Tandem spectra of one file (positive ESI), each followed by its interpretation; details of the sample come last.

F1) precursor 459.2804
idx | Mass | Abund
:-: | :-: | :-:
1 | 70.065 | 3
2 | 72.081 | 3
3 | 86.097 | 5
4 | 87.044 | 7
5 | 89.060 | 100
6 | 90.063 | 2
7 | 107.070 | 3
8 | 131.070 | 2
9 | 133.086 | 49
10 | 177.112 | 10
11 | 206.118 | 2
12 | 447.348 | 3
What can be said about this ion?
C20H42O11, seen as [M+H]+; assigned to decaethylene glycol, OCCOCCOCCOCCOCCOCCOCCOCCOCCOCCO. Retention time: 164 s.
Possible structures for C20H42O11 [M+H]+ (probability): decaethylene glycol, OCCOCCOCCOCCOCCOCCOCCOCCOCCOCCO 0.91; none of these 0.09
Peaks: 87.044 = C4H7O2+; 89.060 = C4H9O2+ (piece *CCOCCO); 133.086 = C6H13O3+ (piece *CCOCCOCCO); 177.112 = C8H17O4+ (piece *CCOCCOCCOCCO)

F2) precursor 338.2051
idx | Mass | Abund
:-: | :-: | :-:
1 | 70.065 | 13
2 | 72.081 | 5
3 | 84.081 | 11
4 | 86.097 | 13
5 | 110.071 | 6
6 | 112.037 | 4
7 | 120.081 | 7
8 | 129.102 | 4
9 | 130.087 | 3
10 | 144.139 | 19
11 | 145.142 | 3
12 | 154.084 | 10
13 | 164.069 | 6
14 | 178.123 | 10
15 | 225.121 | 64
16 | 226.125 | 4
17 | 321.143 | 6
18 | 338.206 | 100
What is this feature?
C15H29N3NaO4+; most likely C15H29N3O4 as [M+Na]+. No structure assigned. Retention time: 160 s.
Peaks: 70.065 = C4H8N+; 72.081 = C4H10N+; 84.081 = C5H10N+; 86.097 = C5H12N+; 110.071 = C5H8N3+; 112.037 = C3H7NNaO2+; 120.081 = C8H10N+; 129.102 = C6H13N2O+; 130.087 = C6H12NO2+; 144.139 = C8H18NO+; 154.084 = C6H13NNaO2+; 164.069 = C7H11NNaO2+; 178.123 = C11H16NO+; 225.121 = C9H18N2NaO3+; 338.206 = precursor

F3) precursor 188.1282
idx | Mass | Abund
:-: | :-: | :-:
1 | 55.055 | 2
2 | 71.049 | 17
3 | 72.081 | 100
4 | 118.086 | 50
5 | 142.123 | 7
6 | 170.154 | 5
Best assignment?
C9H18NO3+; most likely C9H17NO3 as [M+H]+. No structure assigned. Retention time: 156 s.
Possible structures for C9H17NO3 [M+H]+ (probability): 2-(butanoylamino)pentanoic acid, CCCC(=O)NC(CCC)C(=O)O 0.06; 3-methyl-2-(2-methylpropanoylamino)butanoic acid, CC(C)C(=O)NC(C(=O)O)C(C)C 0.06; Val-C4:0, CCCC(=O)NC(C(=O)O)C(C)C (in silico) 0.04; none of these 0.84
Peaks: 71.049 = C4H7O+; 72.081 = C4H10N+; 118.086 = C5H12NO2+ (C4H6O lost); 142.123 = C8H16NO+ (CH2O2 lost)

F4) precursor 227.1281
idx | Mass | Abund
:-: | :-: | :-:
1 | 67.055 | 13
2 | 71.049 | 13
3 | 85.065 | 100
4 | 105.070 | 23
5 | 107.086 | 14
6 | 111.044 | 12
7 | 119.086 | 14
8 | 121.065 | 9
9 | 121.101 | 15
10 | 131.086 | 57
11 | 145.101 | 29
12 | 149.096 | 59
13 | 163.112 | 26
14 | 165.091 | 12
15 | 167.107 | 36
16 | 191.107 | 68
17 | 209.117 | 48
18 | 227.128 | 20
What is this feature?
C12H18O4, [M+H]+: 12-hydroxyjasmonic acid or an isomer (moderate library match). O=C(O)CC1CCC(=O)C1CC=CCCO. Retention time: 148 s.
Peaks: 67.055 = C5H7+; 71.049 = C4H7O+; 85.065 = C5H9O+; 105.070 = C8H9+; 111.044 = C6H7O2+; 119.086 = C9H11+; 131.086 = C10H11+ (C2H8O4 lost); 145.101 = C11H13+ (CH6O4 lost); 149.096 = C10H13O+ (C2H6O3 lost); 163.112 = C11H15O+ (CH2O2 + H2O lost); 165.091 = C10H13O2+ (C2H6O2 lost); 167.107 = C10H15O2+ (C2H4O2 lost); 191.107 = C12H15O2+ (2 H2O lost); 209.117 = C12H17O3+ (H2O lost); 227.128 = precursor

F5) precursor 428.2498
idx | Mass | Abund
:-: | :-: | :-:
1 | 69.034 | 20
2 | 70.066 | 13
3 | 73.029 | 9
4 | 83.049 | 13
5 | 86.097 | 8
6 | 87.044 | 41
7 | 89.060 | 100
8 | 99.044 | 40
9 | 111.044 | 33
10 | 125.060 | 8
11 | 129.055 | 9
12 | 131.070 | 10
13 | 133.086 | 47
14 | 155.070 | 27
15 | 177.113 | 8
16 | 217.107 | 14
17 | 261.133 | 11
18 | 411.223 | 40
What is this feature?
C18H38NO10+; most likely C18H34O10 as [M+NH4]+. No structure assigned. Retention time: 142 s.
Peaks: 69.034 = C4H5O+; 73.029 = C3H5O2+; 83.049 = C5H7O+; 87.044 = C4H7O2+; 89.060 = C4H9O2+; 99.044 = C5H7O2+; 111.044 = C6H7O2+; 125.060 = C7H9O2+; 129.055 = C6H9O3+; 131.070 = C6H11O3+; 133.086 = C6H13O3+; 155.070 = C8H11O3+; 177.113 = C8H17O4+; 217.107 = C10H17O5+; 411.223 = C18H35O10+ (NH3 lost)

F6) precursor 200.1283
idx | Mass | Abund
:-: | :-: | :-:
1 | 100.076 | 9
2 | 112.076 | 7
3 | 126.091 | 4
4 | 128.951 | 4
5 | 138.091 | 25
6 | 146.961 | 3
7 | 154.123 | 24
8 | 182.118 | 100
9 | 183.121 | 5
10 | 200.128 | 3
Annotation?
C10H18NO3+; most likely C10H17NO3 as [M+H]+. No structure assigned. Retention time: 150 s.
Possible structures for C10H17NO3 [M+H]+ (probability): 5-(2-oxopiperidin-1-yl)pentanoic acid, O=C(O)CCCCN1CCCCC1=O 0.48; none of these 0.52
Peaks: 100.076 = C5H10NO+; 112.076 = C6H10NO+ (C4H8O2 lost); 126.091 = C7H12NO+ (C3H6O2 lost); 138.091 = C8H12NO+ (C2H6O2 lost); 154.123 = C9H16NO+ (CH2O2 lost); 182.118 = C10H16NO2+ (H2O lost); 200.128 = precursor

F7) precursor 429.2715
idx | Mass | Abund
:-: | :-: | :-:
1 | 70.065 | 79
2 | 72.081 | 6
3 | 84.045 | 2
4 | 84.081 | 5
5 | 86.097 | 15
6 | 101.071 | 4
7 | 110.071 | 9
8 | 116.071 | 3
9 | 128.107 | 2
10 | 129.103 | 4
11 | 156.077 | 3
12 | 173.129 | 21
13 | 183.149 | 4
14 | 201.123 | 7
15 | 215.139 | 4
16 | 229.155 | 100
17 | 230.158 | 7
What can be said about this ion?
C20H37N4O6+; most likely C20H36N4O6 as [M+H]+. No structure assigned. Retention time: 152 s.
Possible structures for C20H36N4O6 [M+H]+ (probability): CCC(C)C(NC(=O)C1CCCN1C(=O)C(NC(=O)C(N)C(C)O)C(C)C)C(=O)O (in silico) 0.09; CC(C)CC(NC(=O)C1CCCN1C(=O)C(NC(=O)C(N)C(C)O)C(C)C)C(=O)O (in silico) 0.03; none of these 0.88
Peaks: 70.065 = C4H8N+; 72.081 = C4H10N+; 84.081 = C5H10N+; 86.097 = C5H12N+; 110.071 = C5H8N3+; 173.129 = C8H17N2O2+; 201.123 = C9H17N2O3+; 229.155 = C11H21N2O3+

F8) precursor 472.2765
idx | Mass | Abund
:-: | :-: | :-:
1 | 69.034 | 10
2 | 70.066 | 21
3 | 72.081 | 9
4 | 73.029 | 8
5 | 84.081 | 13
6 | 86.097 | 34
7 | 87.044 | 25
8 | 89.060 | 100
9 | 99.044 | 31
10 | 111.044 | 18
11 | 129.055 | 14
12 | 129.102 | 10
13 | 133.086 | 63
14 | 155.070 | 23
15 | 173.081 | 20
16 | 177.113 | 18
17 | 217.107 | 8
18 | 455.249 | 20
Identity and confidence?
The ion is C20H42NO11+. Retention time: 148 s.
Peaks: 69.034 = C4H5O+; 73.029 = C3H5O2+; 87.044 = C4H7O2+; 89.060 = C4H9O2+; 99.044 = C5H7O2+; 111.044 = C6H7O2+; 129.055 = C6H9O3+; 133.086 = C6H13O3+; 155.070 = C8H11O3+; 173.081 = C8H13O4+; 177.113 = C8H17O4+; 217.107 = C10H17O5+; 455.249 = C20H39O11+ (NH3 lost)

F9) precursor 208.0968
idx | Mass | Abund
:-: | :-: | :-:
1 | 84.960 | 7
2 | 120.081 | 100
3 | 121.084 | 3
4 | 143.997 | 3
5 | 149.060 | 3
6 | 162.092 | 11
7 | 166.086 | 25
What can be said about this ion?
[M+H]+, C11H13NO3, CC(=O)NC(Cc1ccccc1)C(=O)O, N-acetylphenylalanine [level 2]. Retention time: 155 s.
Peaks: 120.081 = C8H10N+ phenylalanine immonium; 149.060 = C9H9O2+ (piece *C(Cc1ccccc1)C(=O)O); 162.092 = C10H12NO+ (CH2O2 lost); 166.086 = C9H12NO2+ (C2H2O lost)

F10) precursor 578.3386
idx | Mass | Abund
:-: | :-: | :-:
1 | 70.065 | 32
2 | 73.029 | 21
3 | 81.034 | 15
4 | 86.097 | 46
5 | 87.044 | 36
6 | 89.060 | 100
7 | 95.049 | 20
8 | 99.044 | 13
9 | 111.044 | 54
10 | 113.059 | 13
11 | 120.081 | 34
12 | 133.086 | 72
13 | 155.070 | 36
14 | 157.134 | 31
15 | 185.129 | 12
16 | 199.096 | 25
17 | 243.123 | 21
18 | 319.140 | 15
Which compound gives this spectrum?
The ion is C24H52NO14+. Retention time: 156 s.
Peaks: 73.029 = C3H5O2+; 81.034 = C5H5O+; 87.044 = C4H7O2+; 89.060 = C4H9O2+; 95.049 = C6H7O+; 99.044 = C5H7O2+; 111.044 = C6H7O2+; 113.059 = C6H9O2+; 133.086 = C6H13O3+; 155.070 = C8H11O3+; 199.096 = C10H15O4+; 243.123 = C12H19O5+

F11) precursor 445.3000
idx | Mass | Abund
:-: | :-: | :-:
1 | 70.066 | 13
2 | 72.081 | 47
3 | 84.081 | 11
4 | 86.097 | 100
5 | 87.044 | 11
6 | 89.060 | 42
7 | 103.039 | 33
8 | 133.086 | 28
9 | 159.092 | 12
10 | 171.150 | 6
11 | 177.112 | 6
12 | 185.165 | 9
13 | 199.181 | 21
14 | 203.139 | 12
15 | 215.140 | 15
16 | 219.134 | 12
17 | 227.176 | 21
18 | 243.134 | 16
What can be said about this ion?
C21H41N4O6+; most likely C21H40N4O6 as [M+H]+. No structure assigned. Retention time: 157 s.
Peaks: 70.066 = C4H8N+; 72.081 = C4H10N+; 84.081 = C5H10N+; 86.097 = C5H12N+; 87.044 = C4H7O2+; 103.039 = C4H7O3+; 159.092 = C10H11N2+; 171.150 = C9H19N2O+; 185.165 = C10H21N2O+; 199.181 = C11H23N2O+; 203.139 = C9H19N2O3+; 215.140 = C10H19N2O3+; 219.134 = C9H19N2O4+; 227.176 = C12H23N2O2+; 243.134 = C11H19N2O4+

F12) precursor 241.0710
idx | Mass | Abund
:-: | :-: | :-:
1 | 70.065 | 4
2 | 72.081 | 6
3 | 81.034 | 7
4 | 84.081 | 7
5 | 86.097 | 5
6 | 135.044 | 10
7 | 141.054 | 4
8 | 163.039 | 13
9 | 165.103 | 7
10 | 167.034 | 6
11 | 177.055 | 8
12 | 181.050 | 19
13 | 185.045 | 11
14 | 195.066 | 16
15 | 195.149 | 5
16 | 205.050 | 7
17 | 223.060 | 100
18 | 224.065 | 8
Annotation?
C11H13O6+; most likely C11H12O6 as [M+H]+. No structure assigned. Retention time: 143 s.
Peaks: 81.034 = C5H5O+; 135.044 = C8H7O2+; 141.054 = C7H9O3+; 163.039 = C9H7O3+ (C2H6O3 lost); 167.034 = C8H7O4+ (C3H6O2 lost); 177.055 = C10H9O3+ (CH2O2 + H2O lost); 181.050 = C9H9O4+ (C2H4O2 lost); 185.045 = C8H9O5+ (C3H4O lost); 195.066 = C10H11O4+ (CH2O2 lost); 205.050 = C11H9O4+ (2 H2O lost); 223.060 = C11H11O5+ (H2O lost)

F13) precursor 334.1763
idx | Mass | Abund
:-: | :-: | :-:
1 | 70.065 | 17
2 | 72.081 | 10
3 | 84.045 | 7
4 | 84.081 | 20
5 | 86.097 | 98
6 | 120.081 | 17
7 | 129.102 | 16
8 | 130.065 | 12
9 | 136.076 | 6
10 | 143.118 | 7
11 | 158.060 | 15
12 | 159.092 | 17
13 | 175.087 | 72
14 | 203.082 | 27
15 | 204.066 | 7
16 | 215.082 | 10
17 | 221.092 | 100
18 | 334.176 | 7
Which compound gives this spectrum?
C17H24N3O4+; most likely C17H23N3O4 as [M+H]+. No structure assigned. Retention time: 163 s.
Possible structures for C17H23N3O4 [M+H]+ (probability): CC(C)CC(N)C(=O)NC(CC1C(=O)Nc2ccccc21)C(=O)O (in silico) 0.11; none of these 0.89
Peaks: 70.065 = C4H8N+; 72.081 = C4H10N+; 84.045 = C4H6NO+; 84.081 = C5H10N+; 86.097 = C5H12N+; 120.081 = C8H10N+; 129.102 = C6H13N2O+; 130.065 = C9H8N+; 136.076 = C8H10NO+; 143.118 = C7H15N2O+; 158.060 = C10H8NO+; 159.092 = C10H11N2+; 175.087 = C10H11N2O+; 203.082 = C11H11N2O2+; 204.066 = C11H10NO3+; 215.082 = C12H11N2O2+; 221.092 = C11H13N2O3+; 334.176 = precursor

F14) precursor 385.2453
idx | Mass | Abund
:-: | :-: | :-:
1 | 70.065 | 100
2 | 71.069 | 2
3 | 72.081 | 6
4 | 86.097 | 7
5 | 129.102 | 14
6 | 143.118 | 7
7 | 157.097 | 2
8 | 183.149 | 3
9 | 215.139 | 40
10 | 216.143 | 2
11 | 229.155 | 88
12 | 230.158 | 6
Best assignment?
C18H33N4O5+; most likely C18H32N4O5 as [M+H]+. No structure assigned. Retention time: 153 s.
Possible structures for C18H32N4O5 [M+H]+ (probability): CC(C)CC(NC(=O)C1CCCN1C(=O)CNC(=O)C(N)C(C)C)C(=O)O (in silico) 0.04; CCC(C)C(NC(=O)C1CCCN1C(=O)CNC(=O)C(N)C(C)C)C(=O)O (in silico) 0.04; CCC(C)C(NC(=O)C1CCCN1C(=O)C(NC(=O)CN)C(C)C)C(=O)O (in silico) 0.03; none of these 0.89
Peaks: 70.065 = C4H8N+; 72.081 = C4H10N+; 86.097 = C5H12N+; 129.102 = C6H13N2O+; 143.118 = C7H15N2O+; 215.139 = C10H19N2O3+; 229.155 = C11H21N2O3+

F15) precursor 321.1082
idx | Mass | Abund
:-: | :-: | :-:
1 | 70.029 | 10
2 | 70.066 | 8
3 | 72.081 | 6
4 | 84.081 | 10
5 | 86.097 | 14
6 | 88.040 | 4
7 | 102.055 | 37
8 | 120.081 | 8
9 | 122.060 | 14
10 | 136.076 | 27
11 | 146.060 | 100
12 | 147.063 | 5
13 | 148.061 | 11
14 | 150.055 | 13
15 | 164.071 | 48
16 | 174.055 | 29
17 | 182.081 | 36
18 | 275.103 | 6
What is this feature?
C15H17N2O6+; most likely C15H16N2O6 as [M+H]+. No structure assigned. Retention time: 158 s.
Possible structures for C15H16N2O6 [M+H]+ (probability): COC(=O)CC(NC(=O)CC1C(=O)Nc2ccccc21)C(=O)O 0.21; O=C(O)CCC(NC(=O)CC1C(=O)Nc2ccccc21)C(=O)O (in silico) 0.04; none of these 0.75
Peaks: 70.029 = C3H4NO+; 70.066 = C4H8N+; 72.081 = C4H10N+; 84.081 = C5H10N+; 86.097 = C5H12N+; 102.055 = C4H8NO2+; 120.081 = C8H10N+; 122.060 = C7H8NO+; 136.076 = C8H10NO+; 146.060 = C9H8NO+; 148.061 = C5H10NO4+; 150.055 = C8H8NO2+; 164.071 = C9H10NO2+; 174.055 = C10H8NO2+; 182.081 = C9H12NO3+; 275.103 = C14H15N2O4+ (CH2O2 lost)

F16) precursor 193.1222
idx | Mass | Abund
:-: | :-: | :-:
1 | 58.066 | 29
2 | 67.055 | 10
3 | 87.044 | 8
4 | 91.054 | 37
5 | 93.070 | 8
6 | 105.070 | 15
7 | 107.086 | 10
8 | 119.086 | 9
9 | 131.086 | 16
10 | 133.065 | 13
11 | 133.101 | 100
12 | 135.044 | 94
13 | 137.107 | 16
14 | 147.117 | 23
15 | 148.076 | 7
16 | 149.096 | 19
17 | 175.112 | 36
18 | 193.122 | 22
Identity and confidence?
The ion is C12H17O2+. Retention time: 164 s.
Peaks: 67.055 = C5H7+; 87.044 = C4H7O2+; 91.054 = C7H7+; 93.070 = C7H9+; 105.070 = C8H9+ (C4H8O2 lost); 107.086 = C8H11+ (C4H6O2 lost); 119.086 = C9H11+ (C3H6O2 lost); 131.086 = C10H11+ (C2H6O2 lost); 133.065 = C9H9O+ (C3H8O lost); 133.101 = C10H13+ (C2H4O2 lost); 135.044 = C8H7O2+ (C4H10 lost); 147.117 = C11H15+ (CH2O2 lost); 149.096 = C10H13O+ (C2H4O lost); 175.112 = C12H15O+ (H2O lost); 193.122 = precursor

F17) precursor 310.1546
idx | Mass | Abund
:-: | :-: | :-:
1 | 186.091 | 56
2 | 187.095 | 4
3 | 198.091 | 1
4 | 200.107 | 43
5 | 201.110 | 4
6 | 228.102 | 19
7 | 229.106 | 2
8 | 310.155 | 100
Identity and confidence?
C18H20N3O2+; most likely C18H19N3O2 as [M+H]+. No structure assigned. Retention time: 145 s.
Possible structures for C18H19N3O2 [M+H]+ (probability): Cc1nccn1CC1CCc2c(c3cccc(O)c3n2C)C1=O 0.27; Cc1nccn1CC1CCc2c(c3ccc(O)cc3n2C)C1=O 0.13; Cc1nccn1CC1CCc2c(c3cc(O)ccc3n2C)C1=O 0.10; none of these 0.50
Peaks: 186.091 = C12H12NO+; 200.107 = C13H14NO+; 228.102 = C14H14NO2+ (C4H6N2 lost); 310.155 = precursor

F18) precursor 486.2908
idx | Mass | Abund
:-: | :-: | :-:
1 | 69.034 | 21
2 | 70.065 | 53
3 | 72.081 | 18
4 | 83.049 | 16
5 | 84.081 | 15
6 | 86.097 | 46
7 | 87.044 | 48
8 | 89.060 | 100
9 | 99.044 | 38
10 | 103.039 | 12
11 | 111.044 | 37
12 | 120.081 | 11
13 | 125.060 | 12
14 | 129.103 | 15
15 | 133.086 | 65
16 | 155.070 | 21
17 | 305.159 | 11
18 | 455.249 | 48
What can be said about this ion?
The ion is C21H44NO11+. Retention time: 155 s.
Peaks: 69.034 = C4H5O+; 83.049 = C5H7O+; 87.044 = C4H7O2+; 89.060 = C4H9O2+; 99.044 = C5H7O2+; 103.039 = C4H7O3+; 111.044 = C6H7O2+; 125.060 = C7H9O2+; 133.086 = C6H13O3+; 155.070 = C8H11O3+; 455.249 = C20H39O11+ (CH5N lost)

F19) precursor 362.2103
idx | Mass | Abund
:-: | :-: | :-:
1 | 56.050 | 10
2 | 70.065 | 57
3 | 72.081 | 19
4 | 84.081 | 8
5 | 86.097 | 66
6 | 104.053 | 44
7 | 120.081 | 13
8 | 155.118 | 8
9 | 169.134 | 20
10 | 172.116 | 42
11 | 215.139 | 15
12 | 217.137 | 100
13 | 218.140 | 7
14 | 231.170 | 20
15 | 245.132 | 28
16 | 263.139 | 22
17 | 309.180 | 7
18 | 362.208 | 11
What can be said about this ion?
C16H32N3O4S+; most likely C16H31N3O4S as [M+H]+. No structure assigned. Likely class: Carboxylic acids and derivatives. Retention time: 160 s.
Peaks: 56.050 = C3H6N+; 70.065 = C4H8N+; 72.081 = C4H10N+; 84.081 = C5H10N+; 86.097 = C5H12N+; 104.053 = C4H10NS+; 120.081 = C8H10N+; 155.118 = C8H15N2O+; 169.134 = C9H17N2O+; 172.116 = C9H18NS+; 215.139 = C10H19N2O3+; 217.137 = C10H21N2OS+; 231.170 = C11H23N2O3+; 245.132 = C11H21N2O2S+; 362.208 = precursor

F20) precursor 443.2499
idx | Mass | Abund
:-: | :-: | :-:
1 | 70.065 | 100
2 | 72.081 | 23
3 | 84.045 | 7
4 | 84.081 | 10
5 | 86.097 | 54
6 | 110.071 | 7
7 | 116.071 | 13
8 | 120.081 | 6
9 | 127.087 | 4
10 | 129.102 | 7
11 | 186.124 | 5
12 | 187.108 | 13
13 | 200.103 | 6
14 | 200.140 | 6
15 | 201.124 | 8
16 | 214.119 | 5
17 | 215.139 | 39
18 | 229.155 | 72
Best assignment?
C20H35N4O7+; most likely C20H34N4O7 as [M+H]+. No structure assigned. Retention time: 154 s.
Peaks: 70.065 = C4H8N+; 72.081 = C4H10N+; 84.045 = C4H6NO+; 84.081 = C5H10N+; 86.097 = C5H12N+; 110.071 = C5H8N3+; 116.071 = C5H10NO2+; 120.081 = C8H10N+; 127.087 = C6H11N2O+; 129.102 = C6H13N2O+; 186.124 = C8H16N3O2+; 187.108 = C8H15N2O3+; 200.103 = C8H14N3O3+; 200.140 = C9H18N3O2+; 201.124 = C9H17N2O3+; 214.119 = C9H16N3O3+; 215.139 = C10H19N2O3+; 229.155 = C11H21N2O3+

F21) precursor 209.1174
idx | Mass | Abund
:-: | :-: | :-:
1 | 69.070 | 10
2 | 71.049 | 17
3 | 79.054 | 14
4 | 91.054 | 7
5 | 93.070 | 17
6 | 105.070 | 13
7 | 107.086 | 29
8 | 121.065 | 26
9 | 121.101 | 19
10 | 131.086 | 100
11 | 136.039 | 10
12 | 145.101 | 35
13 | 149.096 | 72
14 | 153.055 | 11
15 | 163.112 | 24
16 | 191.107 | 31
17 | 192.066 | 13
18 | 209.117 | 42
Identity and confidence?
The ion is C12H17O3+. Retention time: 147 s.
Peaks: 69.070 = C5H9+; 71.049 = C4H7O+; 79.054 = C6H7+; 91.054 = C7H7+; 93.070 = C7H9+; 105.070 = C8H9+; 107.086 = C8H11+; 121.065 = C8H9O+ (C4H8O2 lost); 121.101 = C9H13+ (C3H4O3 lost); 131.086 = C10H11+ (C2H6O3 lost); 145.101 = C11H13+ (CH2O2 + H2O lost); 149.096 = C10H13O+ (C2H4O2 lost); 153.055 = C8H9O3+ (C4H8 lost); 163.112 = C11H15O+ (CH2O2 lost); 191.107 = C12H15O2+ (H2O lost); 209.117 = precursor

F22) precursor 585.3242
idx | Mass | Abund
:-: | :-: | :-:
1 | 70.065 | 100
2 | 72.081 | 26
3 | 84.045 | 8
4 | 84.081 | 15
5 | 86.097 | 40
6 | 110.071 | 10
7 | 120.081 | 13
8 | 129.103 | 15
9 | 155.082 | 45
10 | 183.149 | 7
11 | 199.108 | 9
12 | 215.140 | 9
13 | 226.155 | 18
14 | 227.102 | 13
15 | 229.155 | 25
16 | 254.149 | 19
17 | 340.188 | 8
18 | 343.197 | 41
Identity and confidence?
C26H45N6O9+; most likely C26H44N6O9 as [M+H]+. No structure assigned. Retention time: 158 s.
Peaks: 70.065 = C4H8N+; 72.081 = C4H10N+; 84.045 = C4H6NO+; 84.081 = C5H10N+; 86.097 = C5H12N+; 110.071 = C5H8N3+; 120.081 = C8H10N+; 129.103 = C6H13N2O+; 155.082 = C7H11N2O2+; 183.149 = C10H19N2O+; 199.108 = C9H15N2O3+; 215.140 = C10H19N2O3+; 226.155 = C11H20N3O2+; 227.102 = C10H15N2O4+; 229.155 = C11H21N2O3+; 254.149 = C12H20N3O3+

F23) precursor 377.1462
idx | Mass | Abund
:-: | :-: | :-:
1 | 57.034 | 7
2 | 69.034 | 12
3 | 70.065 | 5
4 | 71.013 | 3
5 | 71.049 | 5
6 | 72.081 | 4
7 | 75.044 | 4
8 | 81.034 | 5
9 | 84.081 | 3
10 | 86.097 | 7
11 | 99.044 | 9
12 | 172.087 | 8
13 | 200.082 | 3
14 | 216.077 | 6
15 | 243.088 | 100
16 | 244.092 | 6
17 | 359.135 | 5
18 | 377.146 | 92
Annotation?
C17H20N4O6, seen as [M+H]+. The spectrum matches Riboflavin, Cc1cc2nc3c(=O)[nH]c(=O)nc-3n(CC(O)C(O)C(O)CO)c2cc1C (MSI level 2). Retention time: 149 s.
Peaks: 57.034 = C3H5O+; 69.034 = C4H5O+; 71.013 = C3H3O2+; 71.049 = C4H7O+; 75.044 = C3H7O2+; 81.034 = C5H5O+; 99.044 = C5H7O2+; 172.087 = C10H10N3+; 200.082 = C11H10N3O+; 216.077 = C11H10N3O2+; 243.088 = C12H11N4O2+ (piece *n1c2nc(=O)[nH]c(=O)c-2nc2cc(C)c(C)cc21); 359.135 = C17H19N4O5+ (H2O lost); 377.146 = precursor

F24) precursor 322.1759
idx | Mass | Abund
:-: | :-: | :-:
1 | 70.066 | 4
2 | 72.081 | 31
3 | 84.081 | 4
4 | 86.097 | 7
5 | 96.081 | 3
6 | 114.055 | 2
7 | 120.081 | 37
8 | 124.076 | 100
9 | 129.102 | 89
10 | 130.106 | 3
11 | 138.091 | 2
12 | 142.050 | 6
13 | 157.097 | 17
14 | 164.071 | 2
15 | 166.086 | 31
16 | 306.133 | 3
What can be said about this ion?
C16H24N3O4+; most likely C16H23N3O4 as [M+H]+. No structure assigned. Retention time: 147 s.
Peaks: 70.066 = C4H8N+; 72.081 = C4H10N+; 84.081 = C5H10N+; 86.097 = C5H12N+; 120.081 = C8H10N+; 124.076 = C7H10NO+; 129.102 = C6H13N2O+; 142.050 = C6H8NO3+; 157.097 = C7H13N2O2+; 166.086 = C9H12NO2+

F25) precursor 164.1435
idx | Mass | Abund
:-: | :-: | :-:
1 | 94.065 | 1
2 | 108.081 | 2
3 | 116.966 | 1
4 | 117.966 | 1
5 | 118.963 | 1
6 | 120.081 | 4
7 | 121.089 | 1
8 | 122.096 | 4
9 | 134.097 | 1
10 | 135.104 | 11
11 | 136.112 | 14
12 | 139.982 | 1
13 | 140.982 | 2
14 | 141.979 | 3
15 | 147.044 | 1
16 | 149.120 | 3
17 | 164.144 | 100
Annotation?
C11H18N+; most likely C11H17N as [M+H]+. No structure assigned. Retention time: 154 s.
Peaks: 94.065 = C6H8N+ (C5H10 lost); 108.081 = C7H10N+ (C4H8 lost); 120.081 = C8H10N+ (C3H8 lost); 122.096 = C8H12N+ (C3H6 lost); 134.097 = C9H12N+ (C2H6 lost); 135.104 = C9H13N+•; 136.112 = C9H14N+ (C2H4 lost); 149.120 = C10H15N+•; 164.144 = precursor

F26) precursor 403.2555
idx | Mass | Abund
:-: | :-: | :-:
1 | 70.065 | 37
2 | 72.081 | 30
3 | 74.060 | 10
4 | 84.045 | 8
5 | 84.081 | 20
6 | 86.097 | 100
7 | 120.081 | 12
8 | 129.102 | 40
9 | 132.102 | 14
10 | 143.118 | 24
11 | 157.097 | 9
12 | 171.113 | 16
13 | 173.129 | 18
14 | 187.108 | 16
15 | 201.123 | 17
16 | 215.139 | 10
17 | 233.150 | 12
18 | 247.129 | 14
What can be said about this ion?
C18H35N4O6+; most likely C18H34N4O6 as [M+H]+. No structure assigned. Retention time: 144 s.
Peaks: 70.065 = C4H8N+; 72.081 = C4H10N+; 74.060 = C3H8NO+; 84.045 = C4H6NO+; 84.081 = C5H10N+; 86.097 = C5H12N+; 120.081 = C8H10N+; 129.102 = C6H13N2O+; 132.102 = C6H14NO2+; 143.118 = C7H15N2O+; 157.097 = C7H13N2O2+; 171.113 = C8H15N2O2+; 173.129 = C8H17N2O2+; 187.108 = C8H15N2O3+; 201.123 = C9H17N2O3+; 215.139 = C10H19N2O3+; 233.150 = C10H21N2O4+; 247.129 = C10H19N2O5+

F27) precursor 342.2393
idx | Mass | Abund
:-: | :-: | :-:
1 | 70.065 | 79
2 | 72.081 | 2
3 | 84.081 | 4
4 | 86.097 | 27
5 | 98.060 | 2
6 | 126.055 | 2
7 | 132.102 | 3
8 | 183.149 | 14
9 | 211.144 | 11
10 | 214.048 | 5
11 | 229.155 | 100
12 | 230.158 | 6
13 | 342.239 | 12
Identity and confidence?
Neutral formula C17H31N3O4 ([M+H]+); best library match diprotin A, SMILES C(C)C(C)C(NC(=O)C1CCCN1C(=O)C(N)C(C)CC)C(=O)O. Regioisomers cannot be ruled out by MS2. Retention time: 158 s.
Peaks: 70.065 = C4H8N+; 72.081 = C4H10N+; 84.081 = C5H10N+; 86.097 = C5H12N+; 98.060 = C5H8NO+; 126.055 = C6H8NO2+; 132.102 = C6H14NO2+; 183.149 = C10H19N2O+; 211.144 = C11H19N2O2+; 229.155 = C11H21N2O3+; 342.239 = precursor

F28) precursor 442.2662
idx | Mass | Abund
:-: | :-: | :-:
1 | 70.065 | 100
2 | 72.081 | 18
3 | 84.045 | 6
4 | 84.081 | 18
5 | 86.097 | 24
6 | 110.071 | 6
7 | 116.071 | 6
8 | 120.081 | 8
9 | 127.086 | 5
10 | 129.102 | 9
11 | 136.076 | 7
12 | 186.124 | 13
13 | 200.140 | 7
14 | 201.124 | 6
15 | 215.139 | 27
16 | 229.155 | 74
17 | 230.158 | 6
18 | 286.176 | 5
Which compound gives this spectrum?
C20H36N5O6+; most likely C20H35N5O6 as [M+H]+. No structure assigned. Retention time: 151 s.
Possible structures for C20H35N5O6 [M+H]+ (probability): CCC(C)C(NC(=O)C1CCCN1C(=O)C(NC(=O)C(N)CC(N)=O)C(C)C)C(=O)O (in silico) 0.10; CC(C)CC(NC(=O)C1CCCN1C(=O)C(NC(=O)C(N)CC(N)=O)C(C)C)C(=O)O (in silico) 0.05; none of these 0.85
Peaks: 70.065 = C4H8N+; 72.081 = C4H10N+; 84.045 = C4H6NO+; 84.081 = C5H10N+; 86.097 = C5H12N+; 110.071 = C5H8N3+; 116.071 = C5H10NO2+; 120.081 = C8H10N+; 127.086 = C6H11N2O+; 129.102 = C6H13N2O+; 136.076 = C8H10NO+; 186.124 = C8H16N3O2+; 200.140 = C9H18N3O2+; 201.124 = C9H17N2O3+; 215.139 = C10H19N2O3+; 229.155 = C11H21N2O3+; 286.176 = C13H24N3O4+

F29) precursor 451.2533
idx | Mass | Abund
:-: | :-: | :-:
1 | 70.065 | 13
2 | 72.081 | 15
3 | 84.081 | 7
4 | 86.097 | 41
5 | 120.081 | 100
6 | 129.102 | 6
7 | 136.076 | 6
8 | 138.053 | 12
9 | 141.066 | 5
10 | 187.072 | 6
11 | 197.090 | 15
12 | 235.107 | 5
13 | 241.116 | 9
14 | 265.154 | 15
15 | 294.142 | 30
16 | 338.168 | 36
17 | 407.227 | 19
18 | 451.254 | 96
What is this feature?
C20H36N4NaO6+; most likely C20H36N4O6 as [M+Na]+. No structure assigned. This ion alone may not settle the call. Retention time: 151 s.
Peaks: 70.065 = C4H8N+; 72.081 = C4H10N+; 84.081 = C5H10N+; 86.097 = C5H12N+; 120.081 = C8H10N+; 129.102 = C6H13N2O+; 136.076 = C8H10NO+; 138.053 = C5H9NNaO2+; 141.066 = C6H9N2O2+; 187.072 = C7H11N2O4+; 197.090 = C7H14N2NaO3+; 235.107 = C12H15N2O3+; 241.116 = C9H18N2NaO4+; 265.154 = C14H21N2O3+; 294.142 = C12H21N3NaO4+; 338.168 = C14H25N3NaO5+; 451.254 = precursor

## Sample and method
Species: Homo sapiens
Mass spectrometer: Q Exactive
Preparation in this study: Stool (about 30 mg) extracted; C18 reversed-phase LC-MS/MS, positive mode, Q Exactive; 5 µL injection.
Sample: clinical group: inflammatory bowel disease; material: feces; method: C18 reversed-phase, positive mode, Q Exactive
Dataset: SEED - Hyperbaric
